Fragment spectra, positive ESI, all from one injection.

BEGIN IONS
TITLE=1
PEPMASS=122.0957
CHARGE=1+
103.053 10
105.069 100 C8H9+ loss of NH3
106.074 5
117.961 7
122.097 21 precursor
END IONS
Ion formula C8H12N+; adduct and structure open. Class: Benzene and substituted derivatives. Confidence 1.00. It comes off at 218 s.

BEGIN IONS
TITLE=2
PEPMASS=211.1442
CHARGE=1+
86.095 15 C5H12N+
98.059 11 C5H8NO+
121.089 9 C8H11N+•
125.075 5
154.079 6
178.110 8 C10H14N2O+•
183.138 10
195.117 5
207.048 5
211.144 100 precursor
END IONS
Likely formula C11H18N2O2 ([M+H]+, ion C11H19N2O2+). Class: Carboxylic acids and derivatives. Confidence 0.91. It comes off at 325 s.
Ranked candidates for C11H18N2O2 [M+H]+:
- Cyclo(proline-leucine), CC(C)CC1NC(=O)C2CCCN2C1=O (0.16)
- none of these (0.84)

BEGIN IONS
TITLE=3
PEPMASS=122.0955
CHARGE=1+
105.070 100 C8H9+ loss of NH3
106.073 11
107.013 7
122.095 22 precursor
END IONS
Ion formula C8H12N+; adduct and structure open. Confidence 0.99. It comes off at 459 s.

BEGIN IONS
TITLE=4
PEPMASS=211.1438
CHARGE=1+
86.097 21 C5H12N+
87.100 4
109.064 3 C7H9O+
123.092 5 C7H11N2+ loss of C4H8O2
151.939 3
154.073 9 C7H10N2O2+•
166.108 4
183.146 5
211.145 100 precursor
END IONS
Likely formula C11H18N2O2 ([M+H]+, ion C11H19N2O2+). Confidence 0.96. It comes off at 475 s.
Ranked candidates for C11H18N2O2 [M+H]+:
- Cyclo(proline-leucine), CC(C)CC1NC(=O)C2CCCN2C1=O (0.34)
- none of these (0.66)

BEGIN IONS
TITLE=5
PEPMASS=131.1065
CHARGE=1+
75.042 8
83.049 12 C5H7O+ loss of C2H8O
83.085 4 C6H11+ loss of CH4O2
87.044 3
89.060 87
95.084 8 C7H11+ loss of 2 H2O
97.065 4 C6H9O+ loss of CH6O
101.057 5
103.074 14 C5H11O2+ loss of C2H4
131.106 100 precursor
END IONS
Likely formula C7H14O2 ([M+H]+, ion C7H15O2+). Confidence 0.86. It comes off at 190 s.
Ranked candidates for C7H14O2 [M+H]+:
- pentyl acetate, CCCCCOC(C)=O (0.26)
- Methyl hexanoate, CCCCCC(=O)OC (0.14)
- Heptanoate, CCCCCCC(=O)O (0.10)
- Propyl isobutyrate, CCCOC(=O)C(C)C (0.03)
- propyl butanoate, CCCOC(=O)CCC (0.03)
- none of these (0.44)

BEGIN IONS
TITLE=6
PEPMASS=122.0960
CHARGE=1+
79.022 9
79.054 10 C6H7+ loss of C2H5N
79.991 6
105.069 100 C8H9+ loss of NH3
105.936 4
106.075 5
122.097 32 precursor
END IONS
Ion formula C8H12N+; adduct and structure open. Class: Benzene and substituted derivatives. Confidence 1.00. It comes off at 259 s.

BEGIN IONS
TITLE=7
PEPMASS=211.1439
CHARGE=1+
86.097 16 C5H12N+
98.071 5
111.119 4
133.101 6 C10H13+ loss of CH6N2O2
135.124 5
138.132 4
140.140 4
148.121 4
183.144 6
211.144 100 precursor
END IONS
Likely formula C11H18N2O2 ([M+H]+, ion C11H19N2O2+). Class: Carboxylic acids and derivatives. Confidence 0.96. It comes off at 537 s.
Ranked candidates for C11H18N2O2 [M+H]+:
- Cyclo(proline-leucine), CC(C)CC1NC(=O)C2CCCN2C1=O (0.34)
- none of these (0.66)

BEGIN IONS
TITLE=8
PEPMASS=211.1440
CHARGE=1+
86.096 19 C5H12N+
98.059 7 C5H8NO+
114.100 3
126.049 3
126.127 3 C8H16N+ loss of C3H3NO2
138.143 5
155.158 5
183.150 4 C10H19N2O+ loss of CO
198.097 3
211.144 100 precursor
END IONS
Likely formula C11H18N2O2 ([M+H]+, ion C11H19N2O2+). Class: Carboxylic acids and derivatives. Confidence 0.95. It comes off at 264 s.
Ranked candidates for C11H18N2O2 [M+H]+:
- Cyclo(proline-leucine), CC(C)CC1NC(=O)C2CCCN2C1=O (0.34)
- CCCCC1NC(=O)C2CCCN2C1=O (0.06)
- none of these (0.60)

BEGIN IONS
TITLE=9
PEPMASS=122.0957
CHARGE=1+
77.037 7
79.054 8 C6H7+ loss of C2H5N
80.045 4
105.070 100 C8H9+ loss of NH3
106.064 8 C7H8N+ loss of CH4
122.099 23
END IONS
Ion formula C8H12N+; adduct and structure open. Confidence 1.00. It comes off at 289 s.

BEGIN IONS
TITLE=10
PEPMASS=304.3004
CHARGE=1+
80.051 2
90.975 2
91.055 28 C7H7+
92.057 4
169.985 4
212.236 12 C14H30N+ loss of C7H8
218.917 3
302.140 2
302.307 5
304.299 100 precursor
END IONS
Ion formula C21H38N+; adduct and structure open. Confidence 1.00. It comes off at 601 s.

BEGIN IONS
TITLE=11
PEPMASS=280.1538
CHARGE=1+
86.096 100 C5H12N+
87.100 5
103.053 8 C8H7+
120.080 4
121.065 6 C8H9O+
132.077 3
132.101 47 C6H14NO2+
234.149 80 C14H20NO2+ loss of CH2O2
235.151 13
280.153 9 precursor
END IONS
Ion formula C15H22NO4+; adduct and structure open. Class: Carboxylic acids and derivatives. Confidence 1.00. It comes off at 185 s.

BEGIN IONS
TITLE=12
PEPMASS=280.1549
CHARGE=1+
86.096 3
103.054 4
120.080 100 C8H10N+
121.082 13
166.086 57 C9H12NO2+
167.089 7
234.150 25 C14H20NO2+ loss of CH2O2
235.153 4
236.162 2
280.158 7
END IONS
Ion formula C15H22NO4+; adduct and structure open. Class: Carboxylic acids and derivatives. Confidence 1.00. It comes off at 183 s.

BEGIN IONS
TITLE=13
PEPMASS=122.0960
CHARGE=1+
105.070 100 C8H9+ loss of NH3
106.073 13
110.017 6
113.962 3
122.097 42 precursor
END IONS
Ion formula C8H12N+; adduct and structure open. Class: Benzene and substituted derivatives. Confidence 1.00. It comes off at 410 s.

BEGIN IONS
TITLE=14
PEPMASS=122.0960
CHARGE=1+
80.048 3
93.067 4
99.941 7
105.069 100 C8H9+ loss of NH3
122.096 12 precursor
END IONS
Ion formula C8H12N+; adduct and structure open. Confidence 1.00. It comes off at 225 s.

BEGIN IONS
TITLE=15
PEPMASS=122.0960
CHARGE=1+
79.055 12 C6H7+ loss of C2H5N
84.964 5
95.087 11
105.070 100 C8H9+ loss of NH3
106.079 10 C8H10+•
122.097 26 precursor
END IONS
Ion formula C8H12N+; adduct and structure open. Class: Benzene and substituted derivatives. Confidence 1.00. It comes off at 226 s.

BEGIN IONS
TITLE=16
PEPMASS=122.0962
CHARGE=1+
84.992 8
105.070 100 C8H9+ loss of NH3
112.968 5
122.096 37 precursor
END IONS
Ion formula C8H12N+; adduct and structure open. Confidence 1.00. It comes off at 429 s.

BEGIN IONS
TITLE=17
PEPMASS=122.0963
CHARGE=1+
80.058 10
90.002 11
99.009 11
104.892 8
105.069 100 C8H9+ loss of NH3
105.857 5
122.095 16 precursor
END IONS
Ion formula C8H12N+; adduct and structure open. Confidence 1.00. It comes off at 439 s.

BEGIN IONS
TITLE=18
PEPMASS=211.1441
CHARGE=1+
84.043 5 C4H6NO+
86.097 16 C5H12N+
123.092 6 C7H11N2+ loss of C4H8O2
171.115 6
185.163 7
211.144 100 precursor
END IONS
Likely formula C11H18N2O2 ([M+H]+, ion C11H19N2O2+). Confidence 0.91. It comes off at 442 s.

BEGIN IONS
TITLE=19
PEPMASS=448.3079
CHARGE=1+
76.039 34 C2H6NO2+
85.065 6 C5H9O+
159.118 6
319.245 5 C17H35O5+
337.254 18 C24H33O+
355.262 100 C24H35O2+ loss of C2H7NO3
356.266 31
412.285 9 C26H38NO3+ loss of 2 H2O
430.295 65 C26H40NO4+ loss of H2O
431.303 26 C26H41NO4+•
END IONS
Likely formula C26H41NO5 ([M+H]+, ion C26H42NO5+). Class: Steroids and steroid derivatives. Confidence 0.95. It comes off at 201 s.
Ranked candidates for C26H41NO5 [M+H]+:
- 7-oxo-glycolithocholate, CC(CCC(=O)NCC(=O)O)C1CCC2C3C(=O)CC4CC(O)CCC4(C)C3CCC12C (0.13)
- CC(CCC(=O)NCC(=O)O)C1CCC2C3CC(=O)C4CC(O)CCC4(C)C3CCC12C (in silico) (0.04)
- none of these (0.83)

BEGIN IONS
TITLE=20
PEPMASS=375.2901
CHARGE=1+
121.106 12
133.101 27 C10H13+
135.115 14 C10H15+
149.129 16
161.129 21
163.145 10
215.179 15 C16H23+
270.268 10
331.114 13
357.280 100 C24H37O2+ loss of H2O
END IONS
Ion formula C24H39O3+; adduct and structure open. Confidence 1.00. It comes off at 246 s.

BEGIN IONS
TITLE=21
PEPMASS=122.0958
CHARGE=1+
77.033 2
105.070 100 C8H9+ loss of NH3
106.074 10
119.017 6
END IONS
Ion formula C8H12N+; adduct and structure open. Confidence 1.00. It comes off at 290 s.

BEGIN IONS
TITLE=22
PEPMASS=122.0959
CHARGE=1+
105.070 100 C8H9+ loss of NH3
106.072 17
122.094 29
END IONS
Ion formula C8H12N+; adduct and structure open. Class: Benzene and substituted derivatives. Confidence 1.00. It comes off at 451 s.

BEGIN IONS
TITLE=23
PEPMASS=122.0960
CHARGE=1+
79.054 5 C6H7+ loss of C2H5N
103.048 7
105.069 100 C8H9+ loss of NH3
105.099 11
122.097 14 precursor
END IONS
Ion formula C8H12N+; adduct and structure open. Confidence 0.92. It comes off at 184 s.

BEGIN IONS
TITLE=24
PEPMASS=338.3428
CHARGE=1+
83.085 13 C6H11+
85.101 12 C6H13+
97.100 15 C7H13+
111.117 10 C8H15+
121.101 10 C9H13+
135.115 12 C10H15+
149.134 9
303.304 21 C22H39+ loss of H2O + NH3
321.314 34 C22H41O+ loss of NH3
338.342 100 precursor
END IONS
Likely formula C22H43NO ([M+H]+, ion C22H44NO+). Class: Fatty Acyls. Confidence 0.96. It comes off at 465 s.

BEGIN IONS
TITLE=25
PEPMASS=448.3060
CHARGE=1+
76.039 42 C2H6NO2+
121.102 12 C9H13+
159.113 11
337.252 30 C24H33O+
338.255 10
355.262 100 C24H35O2+ loss of C2H7NO3
356.267 13
412.297 10
430.295 79 C26H40NO4+ loss of H2O
431.297 21
END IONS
Likely formula C26H41NO5 ([M+H]+, ion C26H42NO5+). Class: Steroids and steroid derivatives. Confidence 0.93. It comes off at 202 s.
Ranked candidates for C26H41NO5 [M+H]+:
- 7-oxo-glycolithocholate, CC(CCC(=O)NCC(=O)O)C1CCC2C3C(=O)CC4CC(O)CCC4(C)C3CCC12C (0.13)
- CC(CCC(=O)NCC(=O)O)C1CCC2C3CC(=O)C4CC(O)CCC4(C)C3CCC12C (in silico) (0.04)
- none of these (0.83)

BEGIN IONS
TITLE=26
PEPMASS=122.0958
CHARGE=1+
79.055 11 C6H7+ loss of C2H5N
103.053 14
105.030 8
105.069 100 C8H9+ loss of NH3
106.072 16
107.080 5
122.095 47 precursor
END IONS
Ion formula C8H12N+; adduct and structure open. Class: Benzene and substituted derivatives. Confidence 1.00. It comes off at 412 s.

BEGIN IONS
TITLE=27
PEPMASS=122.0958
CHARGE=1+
79.053 4 C6H7+ loss of C2H5N
103.054 3
105.070 100 C8H9+ loss of NH3
115.941 3
122.093 26
END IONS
Ion formula C8H12N+; adduct and structure open. Class: Benzene and substituted derivatives. Confidence 1.00. It comes off at 185 s.

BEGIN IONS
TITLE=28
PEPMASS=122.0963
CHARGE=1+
78.033 3
79.051 3
90.948 3
105.070 100 C8H9+ loss of NH3
106.074 11
122.096 24 precursor
END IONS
Ion formula C8H12N+; adduct and structure open. Class: Benzene and substituted derivatives. Confidence 1.00. It comes off at 195 s.

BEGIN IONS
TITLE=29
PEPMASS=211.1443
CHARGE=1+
81.070 4 C6H9+
83.086 2 C6H11+
86.096 14 C5H12N+
98.060 8 C5H8NO+
114.093 5
138.129 3
165.153 2
180.085 2
183.149 5 C10H19N2O+ loss of CO
211.143 100 precursor
END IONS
Ion formula C11H19N2O2+; adduct and structure open. Class: Carboxylic acids and derivatives. Confidence 0.95. It comes off at 223 s.
Ranked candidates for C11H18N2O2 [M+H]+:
- Cyclo(proline-leucine), CC(C)CC1NC(=O)C2CCCN2C1=O (0.08)
- CCCCC1NC(=O)C2CCCN2C1=O (0.03)
- none of these (0.89)

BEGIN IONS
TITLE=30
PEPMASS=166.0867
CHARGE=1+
103.054 9 C8H7+ loss of CH5NO2
120.080 100 C8H10N+ loss of CH2O2
120.120 7
124.090 16
125.066 9
128.961 8
138.095 9
139.124 9
148.082 7
166.091 25
END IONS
Likely formula C9H11NO2 ([M+H]+, ion C9H12NO2+). Confidence 0.95. It comes off at 549 s.
Ranked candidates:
- Phenylalanine, NC(Cc1ccccc1)C(=O)O as [M+H]+ (0.22)
- Cinnamic acid, O=C(O)C=Cc1ccccc1 as [M+NH4]+ (0.05)
- none of these (0.73)

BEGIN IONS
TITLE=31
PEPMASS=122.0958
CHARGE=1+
80.055 6
105.043 4
105.050 5
105.070 100 C8H9+ loss of NH3
106.077 5
106.902 6
107.026 7
112.966 8
122.094 23
END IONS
Ion formula C8H12N+; adduct and structure open. Class: Benzene and substituted derivatives. Confidence 1.00. It comes off at 354 s.

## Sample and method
Source given for the study: Homo sapiens
Acquired on: maXis
Strain: Propionibacterium acnes HL025PA2
Medium: reinforced clostridial medium
Setting: anaerobic
Method: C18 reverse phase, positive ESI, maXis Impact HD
Extract: SPE, 100% methanol elution
Material: culture supernatant
Data set: HMP cultures full set
